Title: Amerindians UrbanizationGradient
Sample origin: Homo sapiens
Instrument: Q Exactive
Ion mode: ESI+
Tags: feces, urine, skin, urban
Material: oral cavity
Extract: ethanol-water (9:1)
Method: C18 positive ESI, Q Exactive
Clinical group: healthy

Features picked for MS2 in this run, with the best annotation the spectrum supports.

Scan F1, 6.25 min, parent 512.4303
55.0548 (13, C4H7+), 81.0701 (8, C6H9+), 83.0493 (7, C5H7O+), 83.0857 (8, C6H11+), 85.0649 (34, C5H9O+), 93.0699 (5, C7H9+), 95.0856 (7, C7H11+), 99.0441 (100, C5H7O2+), 101.0598 (43, C5H9O2+), 105.0699 (13, C8H9+), 113.0597 (35, C6H9O2+), 119.0855 (7, C9H11+), 125.0598 (5, C7H9O2+), 129.0547 (16, C6H9O3+), 133.1012 (50), 147.1169 (20, C11H15+), 151.1118 (13, C10H15O+), 157.1013 (14, C12H13+), 165.1276 (11, C11H17O+), 175.1119 (57, C12H15O+), 193.1224 (70, C12H17O2+), 211.1330 (75, C12H19O3+)
Identity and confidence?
Best ion formula, uncertain: C30H58NO5+.

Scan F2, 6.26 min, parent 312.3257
57.0705 (7, C4H9+), 67.0546 (1, C5H7+), 69.0701 (2, C5H9+), 71.0859 (4, C5H11+), 73.0287 (2), 81.0701 (2, C6H9+), 83.0857 (2, C6H11+), 85.1012 (2, C6H13+), 88.0759 (1, C4H10NO+), 95.0495 (1), 95.0856 (5, C7H11+), 97.1011 (2, C7H13+), 102.0913 (3, C5H12NO+), 109.1017 (2, C8H13+), 121.1007 (1), 133.1005 (1), 135.1171 (1, C10H15+), 199.7973 (1), 312.3261 (100, C20H42NO+ precursor)
What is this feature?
C20H42NO+; most likely C20H41NO as [M+H]+. No structure assigned.

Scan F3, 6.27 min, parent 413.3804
69.0702 (24, C5H9+), 71.0859 (18, C5H11+), 81.0701 (33, C6H9+), 95.0856 (34, C7H11+), 105.0700 (18, C8H9+), 107.0857 (20, C8H11+), 109.1012 (25, C8H13+), 119.0854 (18, C9H11+), 121.1013 (22), 133.1011 (23), 135.1167 (19, C10H15+), 145.1011 (20, C11H13+), 147.1169 (26, C11H15+), 159.1170 (68, C12H15+), 161.1326 (43, C12H17+), 173.1325 (25, C13H17+), 177.1275 (27, C12H17O+), 199.1483 (22, C15H19+), 213.1639 (19, C16H21+), 255.2106 (23, C19H27+), 395.3677 (100, C29H47+), 413.3794 (66, C29H49O+ precursor)
Which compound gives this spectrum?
Composition C29H49O+; not identified further. Likely class: Steroids and steroid derivatives.

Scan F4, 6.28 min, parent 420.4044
57.0704 (20, C4H9+), 69.0703 (4), 71.0859 (22, C5H11+), 83.0858 (4, C6H11+), 85.1014 (16, C6H13+), 89.0598 (100), 95.0856 (6, C7H11+), 97.1012 (5, C7H13+), 107.0703 (8, C4H11O3+), 109.1014 (3), 133.0860 (26), 151.0967 (73, C6H15O4+), 173.1335 (3), 191.1798 (4), 217.1587 (9), 403.3799 (11, C24H51O4+)
Best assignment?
C24H54NO4+; most likely C24H50O4 as [M+NH4]+. No structure assigned. Likely class: Organooxygen compounds.
Structure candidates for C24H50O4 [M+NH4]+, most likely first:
  2-[2-(2-octadecoxyethoxy)ethoxy]ethanol, CCCCCCCCCCCCCCCCCCOCCOCCOCCO 0.46
  CC(C)CCCCCCCCCCCCCCCOCCOCCOCCO (in silico) 0.06
  not listed 0.48

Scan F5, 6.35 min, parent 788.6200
81.0702 (3), 86.0965 (10, C5H12N+), 87.0442 (14, C4H7O2+), 95.0856 (3), 124.9996 (4, C2H6O4P+), 125.0961 (5), 184.0734 (100, C5H15NO4P+), 189.1123 (4, C9H17O4+)
Annotation?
PC 36:1, C44H86NO8P, [M+H]+; phosphatidylcholine by its class-specific fragments.

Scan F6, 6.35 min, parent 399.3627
57.0704 (7, C4H9+), 67.0547 (7, C5H7+), 69.0702 (6, C5H9+), 71.0858 (7, C5H11+), 81.0701 (37, C6H9+), 83.0858 (7, C6H11+), 85.1013 (7, C6H13+), 93.0699 (9, C7H9+), 95.0856 (18, C7H11+), 97.1012 (6, C7H13+), 107.0855 (13, C8H11+), 109.1013 (9, C8H13+), 111.1169 (5, C8H15+), 121.1013 (11), 123.1170 (5, C9H15+), 135.1166 (14, C10H15+), 149.1327 (15, C11H17+), 163.1487 (6, C12H19+), 177.1637 (5, C13H21+), 289.2884 (4, C21H37+), 381.3477 (5), 399.3625 (100, C28H47O+ precursor)
Which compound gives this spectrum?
Composition C28H47O+; not identified further.

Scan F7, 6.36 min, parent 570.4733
81.0701 (43, C6H9+), 93.0700 (24, C7H9+), 95.0493 (15, C6H7O+), 95.0856 (32, C7H11+), 97.0652 (15, C6H9O+), 99.0440 (21, C5H7O2+), 107.0856 (19, C8H11+), 109.1014 (22, C8H13+), 111.0804 (17, C7H11O+), 119.0856 (28, C9H11+), 121.1013 (19), 123.0804 (22), 133.1012 (33), 145.1012 (20, C11H13+), 149.0965 (15, C10H13O+), 151.1119 (100, C10H15O+), 167.1069 (17, C10H15O2+), 179.1069 (31, C11H15O2+), 243.1745 (21, C17H23O+), 251.1642 (16, C15H23O3+), 261.1847 (31, C17H25O2+), 279.1953 (32, C17H27O3+)
Which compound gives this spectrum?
Best ion formula, uncertain: C33H64NO6+.

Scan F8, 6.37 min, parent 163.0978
54.0344 (67, C3H4N+), 68.0499 (4), 79.0294 (3), 80.0369 (7), 81.0449 (49, C4H5N2+), 82.0527 (38), 93.0699 (4), 95.0493 (4), 95.0605 (11, C5H7N2+), 97.0763 (7, C5H9N2+), 98.0712 (6, C4H8N3+), 99.0554 (3), 120.0559 (4, C6H6N3+), 121.0638 (12, C6H7N3+•), 121.0759 (3), 122.0714 (100, C6H8N3+), 123.0794 (30), 136.0870 (33, C7H10N3+), 140.0820 (21), 163.0981 (80, C8H11N4+ precursor)
Best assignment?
Composition C8H11N4+; not identified further.
